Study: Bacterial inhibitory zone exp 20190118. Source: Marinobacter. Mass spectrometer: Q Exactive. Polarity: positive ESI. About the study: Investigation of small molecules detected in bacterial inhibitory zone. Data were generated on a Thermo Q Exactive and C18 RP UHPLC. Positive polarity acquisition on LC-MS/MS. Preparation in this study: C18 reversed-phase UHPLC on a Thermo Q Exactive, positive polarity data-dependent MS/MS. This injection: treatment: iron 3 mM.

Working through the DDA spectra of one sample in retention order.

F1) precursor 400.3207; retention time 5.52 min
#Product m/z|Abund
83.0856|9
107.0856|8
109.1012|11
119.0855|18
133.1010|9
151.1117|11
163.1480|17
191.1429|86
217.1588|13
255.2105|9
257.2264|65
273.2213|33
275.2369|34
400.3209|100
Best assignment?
The ion is C26H42NO2+. Class: Prenol lipids. Confidence 0.97.
Assigned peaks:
  400.3209 C26H42NO2+ (precursor)
  275.2369 C19H31O+
  273.2213 C19H29O+
  257.2264 C19H29+
  255.2105 C19H27+
  217.1588 C15H21O+
  191.1429 C13H19O+
  163.1480 C12H19+
  151.1117 C10H15O+
  133.1010 C10H13+
  119.0855 C9H11+
  109.1012 C8H13+
  107.0856 C8H11+
  83.0856 C6H11+

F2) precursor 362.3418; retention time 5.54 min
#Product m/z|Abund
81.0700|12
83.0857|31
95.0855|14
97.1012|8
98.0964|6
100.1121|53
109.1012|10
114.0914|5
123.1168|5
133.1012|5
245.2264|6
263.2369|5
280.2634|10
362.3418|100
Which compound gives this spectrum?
The ion is C24H44NO+. Confidence 1.00.
Assigned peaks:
  362.3418 C24H44NO+ (precursor)
  280.2634 C18H34NO+
  263.2369 C18H31O+
  245.2264 C18H29+
  133.1012 C10H13+
  123.1168 C9H15+
  114.0914 C6H12NO+
  109.1012 C8H13+
  100.1121 C6H14N+
  98.0964 C6H12N+
  97.1012 C7H13+
  95.0855 C7H11+
  83.0857 C6H11+
  81.0700 C6H9+

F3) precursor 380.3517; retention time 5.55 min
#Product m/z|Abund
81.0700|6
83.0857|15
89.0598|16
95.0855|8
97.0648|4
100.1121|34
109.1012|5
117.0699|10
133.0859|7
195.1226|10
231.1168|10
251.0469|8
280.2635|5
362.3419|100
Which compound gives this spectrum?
Likely formula C24H45NO2 ([M+H]+, ion C24H46NO2+). Confidence 0.87.
Assigned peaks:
  362.3419 C24H44NO+
  280.2635 C18H34NO+
  117.0699 C9H9+
  109.1012 C8H13+
  100.1121 C6H14N+
  95.0855 C7H11+
  83.0857 C6H11+
  81.0700 C6H9+

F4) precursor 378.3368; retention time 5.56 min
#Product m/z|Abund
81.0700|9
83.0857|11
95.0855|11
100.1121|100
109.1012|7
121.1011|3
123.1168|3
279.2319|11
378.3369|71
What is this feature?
Likely formula C24H43NO2 ([M+H]+, ion C24H44NO2+). Confidence 0.86.
Assigned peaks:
  378.3369 C24H44NO2+ (precursor)
  279.2319 C18H31O2+
  109.1012 C8H13+
  100.1121 C6H14N+
  95.0855 C7H11+
  83.0857 C6H11+
  81.0700 C6H9+

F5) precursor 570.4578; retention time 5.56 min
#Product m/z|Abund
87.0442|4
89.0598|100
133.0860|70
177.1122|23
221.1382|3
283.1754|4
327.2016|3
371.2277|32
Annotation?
Likely formula C29H60O9 ([M+NH4]+, ion C29H64NO9+). Class: Organooxygen compounds. Confidence 0.96.
Assigned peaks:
  371.2277 C16H35O9+
  177.1122 C8H17O4+
  133.0860 C6H13O3+
  89.0598 C4H9O2+
Possible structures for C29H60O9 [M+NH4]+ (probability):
  CCCCCCCCCCCC(C)OCCOCCOCCOCCOCCOCCOCCOCCO, p=0.26
  CCCCCCCCCCCCCOCCOCCOCCOCCOCCOCCOCCOCCO, p=0.14
  CCCCCCCCCCC(CC)OCCOCCOCCOCCOCCOCCOCCOCCO (in silico), p=0.04
  CCCCCCC(CCCCCC)OCCOCCOCCOCCOCCOCCOCCOCCO (in silico), p=0.03
  other, p=0.53

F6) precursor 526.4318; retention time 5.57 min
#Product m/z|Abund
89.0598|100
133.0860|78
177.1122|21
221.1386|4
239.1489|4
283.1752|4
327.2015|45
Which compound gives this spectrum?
Likely formula C27H56O8 ([M+NH4]+, ion C27H60NO8+). Confidence 0.99.
Assigned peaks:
  327.2015 C14H31O8+
  283.1752 C12H27O7+
  239.1489 C10H23O6+
Possible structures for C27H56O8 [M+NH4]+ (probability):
  CCCCCCCCCCCCCOCCOCCOCCOCCOCCOCCOCCO, p=0.19
  CCCCCCCCCCCC(C)OCCOCCOCCOCCOCCOCCOCCO (in silico), p=0.10
  other, p=0.71

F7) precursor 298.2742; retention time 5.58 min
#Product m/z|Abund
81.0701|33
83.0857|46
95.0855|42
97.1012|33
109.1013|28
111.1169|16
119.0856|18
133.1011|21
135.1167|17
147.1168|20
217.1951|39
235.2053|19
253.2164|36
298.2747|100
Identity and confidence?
The ion is C18H36NO2+. Confidence 1.00.
Assigned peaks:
  298.2747 C18H36NO2+ (precursor)
  253.2164 C16H29O2+
  235.2053 C16H27O+
  217.1951 C16H25+
  147.1168 C11H15+
  135.1167 C10H15+
  133.1011 C10H13+
  119.0856 C9H11+
  111.1169 C8H15+
  109.1013 C8H13+
  97.1012 C7H13+
  95.0855 C7H11+
  83.0857 C6H11+
  81.0701 C6H9+

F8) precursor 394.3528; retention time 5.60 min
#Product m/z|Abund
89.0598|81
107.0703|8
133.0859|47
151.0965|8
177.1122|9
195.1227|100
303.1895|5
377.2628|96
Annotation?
Likely formula C21H44O5 ([M+NH4]+, ion C21H48NO5+). Class: Organooxygen compounds. Confidence 0.94.
Assigned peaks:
  195.1227 C8H19O5+
  151.0965 C6H15O4+
  107.0703 C4H11O3+
Possible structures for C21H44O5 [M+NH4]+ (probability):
  2-[2-[2-(2-tridecoxyethoxy)ethoxy]ethoxy]ethanol, CCCCCCCCCCCCCOCCOCCOCCOCCO, p=0.13
  2-[2-[2-(2-tridecan-7-yloxyethoxy)ethoxy]ethoxy]ethanol, CCCCCCC(CCCCCC)OCCOCCOCCOCCO, p=0.06
  CCCCCCCCCCCC(C)OCCOCCOCCOCCO (in silico), p=0.04
  other, p=0.77

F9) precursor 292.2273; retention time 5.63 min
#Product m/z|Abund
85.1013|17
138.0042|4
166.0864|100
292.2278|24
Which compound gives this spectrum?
Likely formula C18H29NO2 ([M+H]+, ion C18H30NO2+). Confidence 0.98.
Assigned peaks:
  292.2278 C18H30NO2+ (precursor)
  166.0864 C9H12NO2+
  85.1013 C6H13+
Possible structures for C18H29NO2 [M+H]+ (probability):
  2-(nonan-2-ylamino)-3-phenylpropanoic acid, CCCCCCCC(C)NC(Cc1ccccc1)C(=O)O, p=0.24
  other, p=0.76

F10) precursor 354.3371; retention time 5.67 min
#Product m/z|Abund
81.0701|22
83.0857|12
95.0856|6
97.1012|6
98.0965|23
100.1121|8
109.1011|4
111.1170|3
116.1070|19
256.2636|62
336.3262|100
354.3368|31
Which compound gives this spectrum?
Likely formula C22H43NO2 ([M+H]+, ion C22H44NO2+). Confidence 0.95.
Assigned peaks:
  354.3368 C22H44NO2+ (precursor)
  336.3262 C22H42NO+
  256.2636 C16H34NO+
  116.1070 C6H14NO+
  109.1011 C8H13+
  100.1121 C6H14N+
  98.0965 C6H12N+
  97.1012 C7H13+
  95.0856 C7H11+
  83.0857 C6H11+
  81.0701 C6H9+

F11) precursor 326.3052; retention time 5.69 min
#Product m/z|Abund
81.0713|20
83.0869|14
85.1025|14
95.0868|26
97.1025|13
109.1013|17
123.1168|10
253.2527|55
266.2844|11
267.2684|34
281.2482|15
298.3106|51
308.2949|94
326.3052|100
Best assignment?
Likely formula C20H39NO2 ([M+H]+, ion C20H40NO2+). Confidence 0.86.
Assigned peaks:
  326.3052 C20H40NO2+ (precursor)
  308.2949 C20H38NO+
  298.3106 C19H40NO+
  281.2482 C18H33O2+
  267.2684 C18H35O+
  266.2844 C18H36N+
  253.2527 C17H33O+
  123.1168 C9H15+
  109.1013 C8H13+

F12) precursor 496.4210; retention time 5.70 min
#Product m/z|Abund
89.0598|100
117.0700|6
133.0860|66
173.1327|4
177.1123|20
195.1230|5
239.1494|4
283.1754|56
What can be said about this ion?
Likely formula C26H54O7 ([M+NH4]+, ion C26H58NO7+). Class: Organooxygen compounds. Confidence 0.91.
Assigned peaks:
  283.1754 C12H27O7+
  239.1494 C10H23O6+
  195.1230 C8H19O5+
  117.0700 C9H9+
Possible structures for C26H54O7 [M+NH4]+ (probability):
  3,6,9,12,15,18-Hexaoxadotriacontan-1-ol, CCCCCCCCCCCCCCOCCOCCOCCOCCOCCOCCO, p=0.30
  CCCCCCCCCCCCC(C)OCCOCCOCCOCCOCCOCCO (in silico), p=0.07
  other, p=0.63
